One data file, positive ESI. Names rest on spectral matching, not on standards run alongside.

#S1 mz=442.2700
strong (>30%): 72.081 [C4H10N+] 206.118 [C12H16NO2+] 442.270 [C25H36N3O4+ precursor]
medium (5-30%): 107.049 [C7H7O+] 149.060 [C9H9O2+] 205.133 [C12H17N2O+] 207.121 220.133 [C13H18NO2+] 276.206 [C16H26N3O+] 277.190 [C16H25N2O2+] 294.217 [C16H28N3O2+] 425.243 [C25H33N2O4+ (NH3 lost)]
weak (<5%): 86.096 [C5H12N+] 112.112 223.144
Which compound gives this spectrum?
C25H36N3O4+; most likely C25H35N3O4 as [M+H]+. No structure assigned. Class: Phenols. Retention time: 2.8 min.
Ranked candidates for C25H35N3O4 [M+H]+: NCCCCN(CCCNC(=O)CCc1ccc(O)cc1)C(=O)CCc1ccc(O)cc1 (in silico) (0.17); O=C(CCc1ccc(O)cc1)NCCCCNCCCNC(=O)CCc1ccc(O)cc1 (in silico) (0.03); none of these (0.80)

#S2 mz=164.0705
strong (>30%): 136.076 [C8H10NO+ (CO lost)] 164.070 [C9H10NO2+ precursor]
medium (5-30%): 116.966 137.079 139.982 140.982 141.978
weak (<5%): 80.945 91.054 93.070 100.024 108.081 140.070
What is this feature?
The ion is C9H10NO2+. Another ion of the same compound would help confirm this. Retention time: 2.8 min.

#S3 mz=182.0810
strong (>30%): 136.076 [C8H10NO+ (CH2O2 lost)] 164.071 [C9H10NO2+ (H2O lost)]
medium (5-30%): 113.964 131.974 141.959 159.969 165.074
weak (<5%): 72.937 122.060 [C7H8NO+ (C2H4O2 lost)] 137.079
Best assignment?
C9H12NO3+; most likely C9H11NO3 as [M+H]+. No structure assigned. Retention time: 2.9 min.

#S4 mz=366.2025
strong (>30%): 86.096 [C5H12N+] 173.129 [C8H17N2O2+]
medium (5-30%): 69.070 [C5H9+] 70.065 [C4H8N+] 72.081 [C4H10N+] 84.081 [C5H10N+] 110.071 [C5H8N3+] 116.071 [C5H10NO2+] 120.011 120.081 [C8H10N+] 121.084 124.076 [C7H10NO+] 129.102 [C6H13N2O+] 130.087 [C6H12NO2+] 137.046 137.096 [C9H13O+] 154.084 165.091 [C10H13O2+] 166.086 [C9H12NO2+] 201.123 [C9H17N2O3+] 207.113 [C11H15N2O2+] 226.046 [C8H8N3O5+] 253.119 [C12H17N2O4+] 253.150 275.201 348.219
weak (<5%): 88.039 95.049 95.060 95.086 132.102 136.076 154.097 220.153 257.190 285.184
What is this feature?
C18H28N3O5+; most likely C18H27N3O5 as [M+H]+. No structure assigned. Class: Polypeptides. Retention time: 2.9 min.
Ranked candidates for C18H27N3O5 [M+H]+: Ile-Ser-Phe, CCC(C)C(N)C(=O)NC(CO)C(=O)NC(Cc1ccccc1)C(=O)O (0.50); Leu-Ser-Phe, CC(C)CC(N)C(=O)NC(CO)C(=O)NC(Cc1ccccc1)C(=O)O (0.12); none of these (0.38)

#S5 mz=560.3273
strong (>30%): 87.044 [C4H7O2+] 89.060 [C4H9O2+] 99.044 [C5H7O2+] 133.086 [C6H13O3+]
medium (5-30%): 69.034 [C4H5O+] 70.065 73.029 [C3H5O2+] 83.049 [C5H7O+] 84.081 86.096 111.044 [C6H7O2+] 125.060 [C7H9O2+] 131.070 [C6H11O3+] 155.070 [C8H11O3+] 173.081 [C8H13O4+] 177.112 [C8H17O4+] 215.139 543.302 [C24H47O13+ (NH3 lost)]
weak (<5%): 72.081 73.065 84.044 95.049 102.055 107.070 110.071 120.081 129.054 [C6H9O3+] 137.060 [C8H9O2+] 151.096 195.123 [C8H19O5+] 199.096 239.148 243.124 287.149 305.158 447.346
What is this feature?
C24H50NO13+; most likely C24H46O13 as [M+NH4]+. No structure assigned. Retention time: 2.9 min.

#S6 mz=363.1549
strong (>30%): 152.071 [C8H10NO2+] 166.086 [C9H12NO2+] 194.081 [C10H12NO3+]
medium (5-30%): 70.065 [C4H8N+] 84.081 [C5H10N+] 86.096 [C5H12N+] 120.081 [C8H10N+] 124.075 [C7H10NO+] 134.058 136.076 [C8H10NO+] 195.085 275.138 [C15H19N2O3+ (C3H4O3 lost)] 303.133 [C16H19N2O4+ (C2H4O2 lost)] 317.149 [C17H21N2O4+ (CH2O2 lost)] 345.144 [C18H21N2O5+ (H2O lost)] 363.153 [C18H23N2O6+ precursor]
weak (<5%): 57.070 [C4H9+] 72.081 [C4H10N+] 108.081 116.070 121.101 122.096 130.086 148.075 149.023 [C8H5O3+] 167.090 168.066 182.081 197.055 204.064 206.043 335.159
What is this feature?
C18H23N2O6+; most likely C18H22N2O6 as [M+H]+. No structure assigned. Retention time: 2.9 min.

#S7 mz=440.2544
strong (>30%): 72.081 [C4H10N+] 147.044 [C9H7O2+] 206.118 [C12H16NO2+] 294.217 [C16H28N3O2+] 440.255 [C25H34N3O4+ precursor]
medium (5-30%): 70.065 [C4H8N+] 84.081 [C5H10N+] 86.096 [C5H12N+] 107.049 [C7H7O+] 110.071 [C5H8N3+] 116.071 [C5H10NO2+] 120.081 [C8H10N+] 149.060 [C9H9O2+] 194.081 [C10H12NO3+] 205.134 [C12H17N2O+] 207.121 215.139 [C10H19N2O3+] 218.118 [C13H16NO2+] 223.145 [C12H19N2O2+] 276.208 277.190 [C16H25N2O2+]
weak (<5%): 84.045 [C4H6NO+] 129.102 136.076 [C8H10NO+] 180.101 [C10H14NO2+] 252.174 295.220 301.155 423.229 [C25H31N2O4+ (NH3 lost)]
What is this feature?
C25H34N3O4+; most likely C25H33N3O4 as [M+H]+. No structure assigned. Retention time: 2.9 min.
Ranked candidates for C25H33N3O4 [M+H]+: O=C(C=Cc1ccc(O)cc1)NCCCCNCCCNC(=O)CCc1ccc(O)cc1 (in silico) (0.06); NCCCCN(CCCNC(=O)CCc1ccc(O)cc1)C(=O)C=Cc1ccc(O)cc1 (in silico) (0.04); none of these (0.90)

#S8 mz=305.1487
strong (>30%): 164.071 [C9H10NO2+]
medium (5-30%): 124.076 [C7H10NO+] 136.076 [C8H10NO+] 152.071 [C8H10NO2+] 180.102 [C10H14NO2+] 182.081 [C9H12NO3+]
weak (<5%): 70.065 84.081 86.096 165.074 170.082 176.143 181.105 287.137 305.150 [C16H21N2O4+ precursor]
What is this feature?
The ion is C16H21N2O4+. Class: Pyridines and derivatives. Retention time: 2.9 min.

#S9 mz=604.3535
strong (>30%): 87.044 [C4H7O2+] 89.060 [C4H9O2+] 99.044 [C5H7O2+] 133.086 [C6H13O3+]
medium (5-30%): 69.034 [C4H5O+] 83.049 [C5H7O+] 111.044 [C6H7O2+] 125.060 [C7H9O2+] 131.070 [C6H11O3+] 155.070 [C8H11O3+] 173.081 [C8H13O4+] 177.112 [C8H17O4+] 587.329 [C26H51O14+ (NH3 lost)]
weak (<5%): 70.065 73.029 [C3H5O2+] 73.065 84.081 86.096 95.049 107.070 113.059 117.091 129.055 137.060 [C8H9O2+] 151.096 168.080 175.096 195.123 199.096 [C10H15O4+] 239.149 243.122 261.133 283.173 287.149 305.159 447.349
Annotation?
C26H54NO14+; most likely C26H50O14 as [M+NH4]+. No structure assigned. Retention time: 3.0 min.

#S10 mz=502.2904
strong (>30%): 236.128 [C13H18NO3+] 502.291 [C27H40N3O6+ precursor]
medium (5-30%): 70.065 [C4H8N+] 72.081 [C4H10N+] 84.081 [C5H10N+] 86.096 [C5H12N+] 100.076 [C5H10NO+] 120.081 [C8H10N+] 137.060 [C8H9O2+] 170.060 [C11H8NO+] 179.070 [C10H11O3+] 237.132 250.143 [C14H20NO3+]
weak (<5%): 84.044 102.055 [C4H8NO2+] 110.071 116.071 129.102 [C6H13N2O+] 132.102 [C6H14NO2+] 197.128 [C10H17N2O2+] 215.081
What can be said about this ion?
The ion is C27H40N3O6+. Class: Phenols. Retention time: 3.0 min.

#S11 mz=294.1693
strong (>30%): 84.081 [C5H10N+] 102.091 [C5H12NO+] 294.170 [C16H24NO4+ precursor]
medium (5-30%): 86.097 [C5H12N+] 149.060 [C9H9O2+] 193.086 [C11H13O3+]
weak (<5%): 56.050 70.065 72.081 120.081 124.076 130.086 131.049 275.161 276.160 [C16H22NO3+ (H2O lost)]
Annotation?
The ion is C16H24NO4+. Retention time: 3.0 min.

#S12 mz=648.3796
strong (>30%): 87.044 [C4H7O2+] 89.060 [C4H9O2+] 99.044 [C5H7O2+] 133.086 [C6H13O3+]
medium (5-30%): 69.034 [C4H5O+] 73.029 [C3H5O2+] 83.049 [C5H7O+] 111.044 [C6H7O2+] 125.060 [C7H9O2+] 131.070 [C6H11O3+] 155.070 [C8H11O3+] 173.081 [C8H13O4+] 177.112 [C8H17O4+]
weak (<5%): 73.065 81.034 86.096 95.049 107.070 113.060 117.091 129.055 137.060 175.096 195.123 199.096 239.149 243.123 287.148 305.158 447.346 631.353
What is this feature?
C28H58NO15+; most likely C28H54O15 as [M+NH4]+. No structure assigned. Retention time: 3.0 min.
Ranked candidates for C28H54O15 [M+NH4]+: OCCOCCOCCOCCOCCOCCOC1COC2C(OCCOCCOCCOCCOCCO)COC12 (in silico) (0.14); none of these (0.86)

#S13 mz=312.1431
strong (>30%): 124.076 [C7H10NO+] 166.086 [C9H12NO2+]
medium (5-30%): 84.081 [C5H10N+] 126.091 [C7H12NO+] 130.065 [C9H8N+] 138.091 [C8H12NO+] 206.117 [C12H16NO2+] 234.112 [C13H16NO3+ (C2H6O3 lost)] 248.128 [C14H18NO3+ (CH2O2 + H2O lost)] 276.123 [C15H18NO4+ (2 H2O lost)] 294.133 [C15H20NO5+ (H2O lost)] 312.144 [C15H22NO6+ precursor]
weak (<5%): 86.097 [C5H12N+] 91.054 101.023 110.060 120.081 142.032 154.086 168.102 [C9H14NO2+] 180.102 194.118 [C11H16NO2+] 204.010
Identity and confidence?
The ion is C15H22NO6+. Retention time: 3.1 min.

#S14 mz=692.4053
strong (>30%): 87.044 [C4H7O2+] 89.060 [C4H9O2+] 133.086 [C6H13O3+]
medium (5-30%): 69.034 [C4H5O+] 70.065 83.049 [C5H7O+] 86.096 99.044 [C5H7O2+] 111.044 [C6H7O2+] 125.060 [C7H9O2+] 131.070 [C6H11O3+] 155.070 [C8H11O3+] 168.081 [C12H10N+] 173.081 [C8H13O4+] 177.112 [C8H17O4+]
weak (<5%): 72.081 73.029 [C3H5O2+] 84.081 107.070 [C4H11O3+] 110.071 129.055 137.060 199.095 287.148 363.215
Identity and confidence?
C30H62NO16+; most likely C30H58O16 as [M+NH4]+. No structure assigned. Retention time: 3.1 min.

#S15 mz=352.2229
strong (>30%): 196.097 [C10H14NO3+]
medium (5-30%): 124.076 [C7H10NO+] 126.091 [C7H12NO+] 144.102 [C7H14NO2+] 146.096 [C10H12N+] 181.133 [C10H17N2O+] 334.212 [C18H28N3O3+ (H2O lost)] 335.196 [C18H27N2O4+ (NH3 lost)] 352.221 [C18H30N3O4+ precursor]
weak (<5%): 83.086 84.081 [C5H10N+] 86.097 120.081 136.076 164.071 164.107 175.123 182.081 210.112
Identity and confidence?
C18H30N3O4+; most likely C18H29N3O4 as [M+H]+. No structure assigned. Retention time: 3.2 min.

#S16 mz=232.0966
strong (>30%): 186.091 [C12H12NO+ (CH2O2 lost)]
medium (5-30%): 91.054 [C7H7+] 158.096 [C11H12N+ (C2H2O3 lost)] 187.095
weak (<5%): 86.096 189.073 232.097 [C13H14NO3+ precursor]
Best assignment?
C13H14NO3+; most likely C13H13NO3 as [M+H]+. No structure assigned. Retention time: 3.2 min.

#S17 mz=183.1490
strong (>30%): 72.081 [C4H10N+]
medium (5-30%): 57.070 [C4H9+] 100.076 [C5H10NO+ (C5H9N lost)] 156.138 [C9H18NO+ (HCN lost)]
weak (<5%): 73.084 113.964
Best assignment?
The ion is C10H19N2O+. Retention time: 3.3 min.

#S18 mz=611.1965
strong (>30%): 71.049 [C4H7O+] 85.028 [C4H5O2+] 303.086 [C16H15O6+]
medium (5-30%): 129.055 [C6H9O3+] 153.018 [C7H5O4+] 171.029 [C7H7O5+] 177.055 [C10H9O3+] 195.029 [C9H7O5+] 263.055 [C13H11O6+] 304.089
weak (<5%): 57.034 [C3H5O+] 69.034 [C4H5O+] 70.065 86.097 151.075 [C9H11O2+] 179.034 [C9H7O4+] 219.029 [C11H7O5+] 245.044 [C13H9O5+] 281.065 [C13H13O7+] 345.097 [C18H17O7+] 369.098 [C20H17O7+] 413.123 [C22H21O8+]
Identity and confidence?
Putatively Hesperidin (C28H34O15, [M+H]+): COc1ccc(C2CC(=O)c3c(O)cc(OC4OC(COC5OC(C)C(O)C(O)C5O)C(O)C(O)C4O)cc3O2)cc1O Alternative with the same formula: Neohesperidin (COc1ccc(C2CC(=O)c3c(O)cc(OC4OC(CO)C(O)C(O)C4OC4OC(C)C(O)C(O)C4O)cc3O2)cc1O). (Phenylpropanoids and polyketides > Flavonoids). Retention time: 3.3 min.

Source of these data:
Organism: Homo sapiens
Acquired on: Q Exactive
Preparation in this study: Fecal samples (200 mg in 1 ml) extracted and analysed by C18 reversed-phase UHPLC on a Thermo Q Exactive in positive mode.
Material: stool
Method: C18 RP UHPLC positive, Q Exactive
Treatment: stored dry (no buffer)
Data set: Neurogerm Core buffer-stored samples.
Accession: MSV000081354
